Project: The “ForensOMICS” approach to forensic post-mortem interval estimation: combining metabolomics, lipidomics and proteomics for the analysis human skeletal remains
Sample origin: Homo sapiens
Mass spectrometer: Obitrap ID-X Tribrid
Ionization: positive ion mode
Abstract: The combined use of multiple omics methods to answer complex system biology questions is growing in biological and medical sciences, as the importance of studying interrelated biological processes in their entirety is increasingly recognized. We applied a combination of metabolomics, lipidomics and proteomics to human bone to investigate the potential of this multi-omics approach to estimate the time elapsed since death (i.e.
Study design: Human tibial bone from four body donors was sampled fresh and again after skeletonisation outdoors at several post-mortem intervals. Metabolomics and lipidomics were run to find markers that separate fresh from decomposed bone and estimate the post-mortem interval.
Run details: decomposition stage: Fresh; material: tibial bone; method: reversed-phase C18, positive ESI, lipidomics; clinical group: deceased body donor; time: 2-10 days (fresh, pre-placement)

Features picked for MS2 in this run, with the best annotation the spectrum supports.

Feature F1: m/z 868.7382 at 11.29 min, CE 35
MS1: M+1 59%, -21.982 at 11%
strong (>30%): 573.4873 [C37H65O4+] 571.4717 [C37H63O4+] 597.4876 [C39H65O4+]
medium (5-30%): 595.4720 [C39H63O4+] 95.0852 [C7H11+] 261.2209 [C18H29O+] 93.0696 [C7H9+] 569.4559 [C37H61O4+] 575.5032 [C37H67O4+] 851.7109 [C55H95O6+ (NH3 lost)]
Interpretation: Level 3: TG 52:6 | C55H94O6 | [M+NH4]+.

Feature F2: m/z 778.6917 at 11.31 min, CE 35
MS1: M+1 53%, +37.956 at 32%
strong (>30%): 479.4095 [C30H55O4+] 505.4250 [C32H57O4+] 563.5026 [C36H67O4+] 519.4403 [C33H59O4+] 507.4402 [C32H59O4+] 493.4248 [C31H57O4+] 561.4866 [C36H65O4+] 577.5181 [C37H69O4+] 481.4249 [C30H57O4+] 521.4554 [C33H61O4+]
Interpretation: Lipid: TG 45:2 (C48H88O6, [M+NH4]+).

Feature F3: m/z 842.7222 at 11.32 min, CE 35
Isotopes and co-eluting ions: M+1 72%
strong (>30%): 521.4564 [C33H61O4+] 547.4724 [C35H63O4+] 569.4559 [C37H61O4+] 571.4719 [C37H63O4+]
medium (5-30%): 549.4875 [C35H65O4+] 625.5190 [C41H69O4+] 545.4567 [C35H61O4+] 597.4879 [C39H65O4+] 95.0852 [C7H11+] 573.4877 [C37H65O4+]
Interpretation: [M+NH4]+ of TG 50:5, C53H92O6 (rule-based lipid annotation).

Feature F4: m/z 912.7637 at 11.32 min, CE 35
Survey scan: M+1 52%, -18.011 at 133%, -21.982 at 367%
strong (>30%): 275.2005 [C18H27O2+] 603.5310 613.4785 [C37H66NaO5+] 895.7314 [C55H100NaO7+ (NH3 lost)] 615.4927 [C37H68NaO5+] 276.2033 867.7072 95.0854 [C7H11+] 575.5027 [C37H67O4+] 602.5220
Interpretation: Ion formula C55H103NNaO7+; adduct and structure open. This ion alone may not settle the call.

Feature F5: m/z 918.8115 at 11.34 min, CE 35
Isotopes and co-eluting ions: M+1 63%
strong (>30%): 619.5279 [C39H71O5+] 617.5141 [C39H69O5+] 603.5349 [C39H71O4+] 605.5482 [C39H73O4+]
medium (5-30%): 601.5193 [C39H69O4+] 618.5173 591.4991 [C37H67O5+] 577.5189 [C37H69O4+] 95.0853 [C7H11+] 604.5384
Interpretation: Likely formula C57H104O7 ([M+NH4]+, ion C57H108NO7+). Class: Glycerolipids.

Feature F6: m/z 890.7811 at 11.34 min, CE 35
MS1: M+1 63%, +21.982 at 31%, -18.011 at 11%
strong (>30%): 617.5134 [C39H69O5+] 577.5185 [C37H69O4+] 591.4978 [C37H67O5+]
medium (5-30%): 95.0854 [C7H11+] 121.1010 [C9H13+] 233.2263 135.1167 [C10H15+] 603.5346 [C39H71O4+] 109.1010 [C8H13+] 589.4819
Interpretation: Tentative: TG 52:3;O (C55H100O7, [M+NH4]+).

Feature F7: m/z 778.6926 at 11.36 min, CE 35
strong (>30%): 521.4565 [C33H61O4+] 479.4100 [C30H55O4+] 505.4256 [C32H57O4+] 507.4411 [C32H59O4+] 535.4719 [C34H63O4+] 563.5035 [C36H67O4+] 577.5181 [C37H69O4+] 519.4413 [C33H59O4+] 89.0595
medium (5-30%): 133.0857
Interpretation: Likely formula C48H88O6 ([M+NH4]+, ion C48H92NO6+).

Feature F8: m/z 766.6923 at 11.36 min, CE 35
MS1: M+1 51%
strong (>30%): 549.4874 [C35H65O4+] 521.4563 [C33H61O4+] 467.4094 [C29H55O4+] 493.4255 [C31H57O4+] 495.4407 [C31H59O4+]
medium (5-30%): 95.0852 [C7H11+] 493.3878 523.4717 [C33H63O4+] 109.1008 [C8H13+] 467.3730 [C28H51O5+]
Interpretation: Level 3: TG 44:1 | C47H88O6 | [M+NH4]+.

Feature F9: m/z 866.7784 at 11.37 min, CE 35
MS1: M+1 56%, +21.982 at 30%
strong (>30%): 551.5032 [C35H67O4+] 593.5125 [C37H69O5+] 575.5029
medium (5-30%): 95.0853 [C7H11+] 313.2737 [C19H37O3+] 577.5173 [C37H69O4+] 109.1009 [C8H13+] 495.4054 177.1115 831.7325
Interpretation: Tentative composition C53H104NO7+.

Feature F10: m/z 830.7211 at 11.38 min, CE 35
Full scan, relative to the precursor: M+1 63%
strong (>30%): 535.4718 [C34H63O4+] 830.7098 559.4714 [C36H63O4+] 533.4566 [C34H61O4+] 299.1277 [C18H19O4+] 571.4722 [C37H63O4+] 545.4568 [C35H61O4+] 573.4869 [C37H65O4+] 531.4408 [C34H59O4+]
medium (5-30%): 95.0853 [C7H11+]
Interpretation: Lipid: TG 49:4 (C52H92O6, [M+NH4]+).

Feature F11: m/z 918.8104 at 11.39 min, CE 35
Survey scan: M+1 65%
strong (>30%): 619.5284 [C39H71O5+] 603.5343 [C39H71O4+] 617.5131 [C39H69O5+] 601.5186 [C39H69O4+] 605.5494 [C39H73O4+]
medium (5-30%): 95.0852 [C7H11+] 183.1376 [C11H19O2+] 109.1008 [C8H13+] 339.2897 [C21H39O3+] 883.7750 [C57H103O6+ (H2O + NH3 lost)]
Interpretation: Likely formula C57H104O7 ([M+NH4]+, ion C57H108NO7+). Class: Glycerolipids.

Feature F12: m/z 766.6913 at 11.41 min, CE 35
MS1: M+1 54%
strong (>30%): 549.4874 [C35H65O4+] 521.4562 [C33H61O4+] 493.4254 [C31H57O4+] 495.4409 [C31H59O4+] 467.4095 [C29H55O4+]
medium (5-30%): 95.0853 [C7H11+] 109.1009 [C8H13+] 97.1009 [C7H13+] 123.1165 [C9H15+] 523.4721 [C33H63O4+]
Interpretation: triacylglycerol; TG 44:1; C47H88O6; [M+NH4]+.

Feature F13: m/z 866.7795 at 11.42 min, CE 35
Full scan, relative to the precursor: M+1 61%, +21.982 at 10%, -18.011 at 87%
strong (>30%): 551.5031 [C35H67O4+] 593.5136 [C37H69O5+] 575.5032
medium (5-30%): 467.3732 [C28H51O5+] 313.2733 [C19H37O3+] 95.0850 [C7H11+] 451.3781 [C28H51O4+] 109.1006 [C8H13+] 798.6660 263.2365 [C18H31O+]
Interpretation: Ion formula C53H104NO7+; adduct and structure open.

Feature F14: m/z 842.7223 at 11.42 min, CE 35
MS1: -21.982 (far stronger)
strong (>30%): 573.4874 [C37H65O4+] 547.4719 [C35H63O4+] 575.5032 [C37H67O4+] 523.4647 133.0857
medium (5-30%): 549.4872 [C35H65O4+] 522.4606 571.4678 89.0595 545.4555 [C35H61O4+]
Interpretation: Likely formula C53H92O6 ([M+NH4]+, ion C53H96NO6+). Class: Glycerolipids.

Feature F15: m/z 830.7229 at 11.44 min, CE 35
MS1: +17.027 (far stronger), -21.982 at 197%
strong (>30%): 573.4868 [C37H65O4+] 559.4713 [C36H63O4+] 535.4720 [C34H63O4+] 575.5048 533.4560 [C34H61O4+] 772.6487 299.1281 [C18H19O4+] 571.4705 [C37H63O4+] 311.2585 [C19H35O3+] 95.0853 [C7H11+]
Interpretation: Likely formula C52H92O6 ([M+NH4]+, ion C52H96NO6+). Class: Glycerolipids.

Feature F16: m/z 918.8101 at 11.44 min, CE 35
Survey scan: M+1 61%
strong (>30%): 619.5295 [C39H71O5+] 603.5347 [C39H71O4+] 601.5190 [C39H69O4+]
medium (5-30%): 617.5139 [C39H69O5+] 493.3894 [C30H53O5+] 339.2898 [C21H39O3+] 477.3945 [C30H53O4+] 605.5505 [C39H73O4+] 95.0855 [C7H11+] 109.1011 [C8H13+]
Interpretation: Likely formula C57H104O7 ([M+NH4]+, ion C57H108NO7+).

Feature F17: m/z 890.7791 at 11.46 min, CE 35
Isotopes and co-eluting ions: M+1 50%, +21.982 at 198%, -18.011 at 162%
strong (>30%): 577.5189 [C37H69O4+] 575.5031 [C37H67O4+] 591.4977 [C37H67O5+] 617.5135 [C39H69O5+] 603.5344 [C39H71O4+] 855.7423 [C55H99O6+ (H2O + NH3 lost)]
medium (5-30%): 601.5186 [C39H69O4+] 95.0853 [C7H11+] 339.2902 [C24H37N+•] 573.4880 [C37H65O4+]
Interpretation: Ion formula C55H104NO7+; adduct and structure open.

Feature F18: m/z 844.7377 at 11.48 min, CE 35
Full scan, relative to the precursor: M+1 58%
strong (>30%): 573.4873 [C37H65O4+] 547.4719 [C35H63O4+]
medium (5-30%): 545.4563 [C35H61O4+] 601.5187 [C39H69O4+] 95.0851 [C7H11+] 121.1008 [C9H13+] 135.1164 [C10H15+]
weak (<5%): 237.2208 [C16H29O+] 109.1008 [C8H13+] 263.2365 [C18H31O+]
Interpretation: [M+NH4]+ of TG 50:4, C53H94O6 (rule-based lipid annotation).

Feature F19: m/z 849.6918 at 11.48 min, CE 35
strong (>30%): 849.6932 [precursor]
weak (<5%): 595.4688 573.4875 [C37H65O4+] 569.4544 547.4716 [C35H63O4+] 95.0852 [C7H11+] 121.1009 [C9H13+] 135.1169 [C10H15+] 576.5026 123.1164 [C9H15+]
Interpretation: Tentative composition C53H94NaO6+.

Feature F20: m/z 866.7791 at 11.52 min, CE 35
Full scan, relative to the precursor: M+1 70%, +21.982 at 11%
strong (>30%): 551.5032 [C35H67O4+] 575.5030 593.5136 [C37H69O5+]
medium (5-30%): 451.3786 [C28H51O4+] 467.3732 [C28H51O5+] 313.2735 [C19H37O3+] 95.0853 [C7H11+] 109.1009 [C8H13+] 579.5344 [C37H71O4+] 263.2369 [C18H31O+]
Interpretation: Tentative composition C53H104NO7+.

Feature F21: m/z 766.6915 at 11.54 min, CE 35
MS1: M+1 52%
strong (>30%): 493.4250 [C31H57O4+] 521.4559 [C33H61O4+] 549.4871 [C35H65O4+] 467.4092 [C29H55O4+] 495.4403 [C31H59O4+]
medium (5-30%): 551.5025 [C35H67O4+] 523.4711 [C33H63O4+] 95.0853 [C7H11+] 465.3934 [C29H53O4+] 577.5186 [C37H69O4+]
Interpretation: Level 3: TG 44:1 | C47H88O6 | [M+NH4]+.

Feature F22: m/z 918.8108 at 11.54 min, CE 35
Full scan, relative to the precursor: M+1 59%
strong (>30%): 603.5345 [C39H71O4+] 619.5294 [C39H71O5+] 601.5187 [C39H69O4+]
medium (5-30%): 493.3892 [C30H53O5+] 339.2895 [C21H39O3+] 95.0852 [C7H11+] 477.3940 [C30H53O4+] 617.5128 [C39H69O5+] 121.1009 [C9H13+] 135.1165 [C10H15+]
Interpretation: Likely formula C57H104O7 ([M+NH4]+, ion C57H108NO7+). Class: Glycerolipids.

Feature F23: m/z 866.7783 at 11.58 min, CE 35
strong (>30%): 551.5035 [C35H67O4+] 593.5142 [C37H69O5+] 575.5026
medium (5-30%): 467.3745 [C31H49NO2+•] 798.6651 95.0852 [C7H11+] 313.2732 [C19H37O3+] 565.4826 [C35H65O5+] 451.3806 [C31H49NO+•] 109.1011 [C8H13+]
Interpretation: Tentative composition C53H104NO7+.

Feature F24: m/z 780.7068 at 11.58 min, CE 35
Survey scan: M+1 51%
strong (>30%): 563.5031 [C36H67O4+] 521.4564 [C33H61O4+] 481.4253 [C30H57O4+] 509.4565 [C32H61O4+] 535.4720 [C34H63O4+] 493.4254 [C31H57O4+] 507.4408 [C32H59O4+]
medium (5-30%): 95.0852 [C7H11+] 537.4875 [C34H65O4+] 109.1008 [C8H13+]
Interpretation: triacylglycerol; TG 45:1; C48H90O6; [M+NH4]+.

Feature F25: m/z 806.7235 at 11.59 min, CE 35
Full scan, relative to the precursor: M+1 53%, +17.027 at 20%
strong (>30%): 535.4721 [C34H63O4+] 547.4720 [C35H63O4+] 507.4410 [C32H59O4+] 563.5034 [C36H67O4+]
medium (5-30%): 519.4412 [C33H59O4+] 575.5028 [C37H67O4+] 95.0855 [C7H11+] 524.5313 523.5277 121.1012 [C9H13+]
Interpretation: triacylglycerol; TG 47:2; C50H92O6; [M+NH4]+.

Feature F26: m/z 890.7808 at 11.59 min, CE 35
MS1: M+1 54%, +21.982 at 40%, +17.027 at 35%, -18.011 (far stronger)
strong (>30%): 577.5188 [C37H69O4+] 617.5139 [C39H69O5+] 591.4979 [C37H67O5+]
medium (5-30%): 603.5342 [C39H71O4+] 575.5033 [C37H67O4+] 261.2212 [C18H29O+] 95.0854 [C7H11+] 573.4875 [C37H65O4+] 121.1010 [C9H13+] 855.7415 [C55H99O6+ (H2O + NH3 lost)]
Interpretation: Likely formula C55H100O7 ([M+NH4]+, ion C55H104NO7+).

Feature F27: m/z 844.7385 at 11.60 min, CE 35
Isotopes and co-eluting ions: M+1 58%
strong (>30%): 547.4723 [C35H63O4+] 573.4876 [C37H65O4+] 549.4879 [C35H65O4+] 545.4567 [C35H61O4+] 599.5038 [C39H67O4+] 571.4718 [C37H63O4+]
medium (5-30%): 95.0853 [C7H11+] 601.5189 [C39H69O4+] 109.1010 [C8H13+] 121.1010 [C9H13+]
Interpretation: triacylglycerol; TG 50:4; C53H94O6; [M+NH4]+.

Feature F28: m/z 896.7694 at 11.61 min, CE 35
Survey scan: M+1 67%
strong (>30%): 599.5034 [C39H67O4+]
medium (5-30%): 95.0854 [C7H11+] 879.7428 [C57H99O6+ (NH3 lost)] 601.5190 [C39H69O4+] 597.4882 [C39H65O4+]
weak (<5%): 263.2370 [C18H31O+] 109.1011 337.2739 93.0697 121.1011
Interpretation: triacylglycerol; TG 54:6; C57H98O6; [M+NH4]+.

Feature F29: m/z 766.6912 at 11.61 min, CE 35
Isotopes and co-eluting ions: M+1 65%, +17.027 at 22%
strong (>30%): 549.4877 [C35H65O4+] 493.4255 [C31H57O4+] 521.4564 [C33H61O4+] 467.4096 [C29H55O4+] 495.4410 [C31H59O4+]
medium (5-30%): 523.4721 [C33H63O4+] 95.0850 [C7H11+] 577.5192 [C37H69O4+] 109.1007 [C8H13+] 551.5035 [C35H67O4+]
Interpretation: Lipid: TG 44:1 (C47H88O6, [M+NH4]+).

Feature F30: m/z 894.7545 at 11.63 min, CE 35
strong (>30%): 549.4876 [C35H65O4+]
medium (5-30%): 621.4871 [C41H65O4+] 623.5028 [C41H67O4+] 95.0852 [C7H11+] 311.2366 [C22H31O+] 579.5283 578.5211 293.2264 [C22H29+] 577.5144 109.1008 [C8H13+]
Interpretation: Likely formula C57H96O6 ([M+NH4]+, ion C57H100NO6+).

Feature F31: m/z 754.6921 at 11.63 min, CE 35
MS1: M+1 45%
strong (>30%): 537.4874 [C34H65O4+] 481.4253 [C30H57O4+] 495.4411 [C31H59O4+] 509.4565 [C32H61O4+]
medium (5-30%): 467.4095 [C29H55O4+] 95.0852 [C7H11+] 109.1009 [C8H13+] 523.4716 [C33H63O4+] 736.7459 565.5183 [C36H69O4+]
Interpretation: [M+NH4]+ of TG 43:0, C46H88O6 (rule-based lipid annotation).

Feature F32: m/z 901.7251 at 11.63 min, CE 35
strong (>30%): 901.7239 [precursor]
medium (5-30%): 621.4844
weak (<5%): 599.5038 [C39H67O4+] 133.0857 95.0854 [C7H11+] 177.1121 619.4702 221.1377 109.1010 [C8H13+] 889.9899
Interpretation: Likely formula C57H98O6 ([M+Na]+, ion C57H98NaO6+).

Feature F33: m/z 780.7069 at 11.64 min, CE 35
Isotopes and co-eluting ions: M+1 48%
strong (>30%): 521.4562 [C33H61O4+] 563.5029 [C36H67O4+] 481.4251 [C30H57O4+] 509.4564 [C32H61O4+] 535.4719 [C34H63O4+] 507.4407 [C32H59O4+] 493.4253 [C31H57O4+] 95.0851 [C7H11+]
medium (5-30%): 537.4877 [C34H65O4+] 549.4874 [C35H65O4+]
Interpretation: triacylglycerol; TG 45:1; C48H90O6; [M+NH4]+.

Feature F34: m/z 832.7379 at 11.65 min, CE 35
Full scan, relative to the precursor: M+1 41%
strong (>30%): 561.4871 [C36H65O4+] 547.4719 [C35H63O4+] 535.4717 [C34H63O4+]
medium (5-30%): 573.4875 [C37H65O4+] 533.4561 [C34H61O4+] 589.5186 [C38H69O4+] 95.0852 [C7H11+] 575.5030 [C37H67O4+] 121.1008 [C9H13+] 545.4565 [C35H61O4+]
Interpretation: Level 3: TG 49:3 | C52H94O6 | [M+NH4]+.

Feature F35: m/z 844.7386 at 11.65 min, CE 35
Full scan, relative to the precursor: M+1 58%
strong (>30%): 549.4874 [C35H65O4+] 573.4870 [C37H65O4+] 571.4716 [C37H63O4+] 547.4717 [C35H63O4+] 545.4562 [C35H61O4+] 599.5029 [C39H67O4+]
medium (5-30%): 95.0852 [C7H11+] 601.5188 [C39H69O4+] 575.5033 [C37H67O4+] 121.1008 [C9H13+]
Interpretation: Lipid: TG 50:4 (C53H94O6, [M+NH4]+).

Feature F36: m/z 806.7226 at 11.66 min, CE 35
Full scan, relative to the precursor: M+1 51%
strong (>30%): 535.4718 [C34H63O4+] 507.4406 [C32H59O4+] 521.4562 [C33H61O4+] 547.4720 [C35H63O4+] 561.4871 [C36H65O4+]
medium (5-30%): 589.5186 [C38H69O4+] 563.5029 [C36H67O4+] 533.4562 [C34H61O4+] 95.0851 [C7H11+] 509.4564 [C32H61O4+]
Interpretation: triacylglycerol; TG 47:2; C50H92O6; [M+NH4]+.

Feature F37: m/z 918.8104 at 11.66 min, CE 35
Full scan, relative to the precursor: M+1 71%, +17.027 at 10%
strong (>30%): 605.5500 [C39H73O4+] 617.5134 [C39H69O5+] 619.5289 [C39H71O5+] 603.5339 [C39H71O4+]
medium (5-30%): 601.5182 [C39H69O4+] 95.0852 [C7H11+] 109.1008 [C8H13+] 339.2893 [C21H39O3+] 279.2314 [C18H31O2+] 261.2209 [C18H29O+]
Interpretation: Likely formula C57H104O7 ([M+NH4]+, ion C57H108NO7+). Class: Glycerolipids.

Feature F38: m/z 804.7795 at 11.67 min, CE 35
strong (>30%): 522.5245 [C34H68NO2+]
medium (5-30%): 540.5345 [C34H70NO3+] 284.2951 [C18H38NO+] 266.2838 [C18H36N+] 786.7699 [C52H100NO3+ (H2O lost)] 548.5410 [C36H70NO2+] 504.5148 [C34H66NO+] 133.0857 256.2634 [C16H34NO+] 89.0595
Interpretation: Ion formula C52H102NO4+; adduct and structure open.
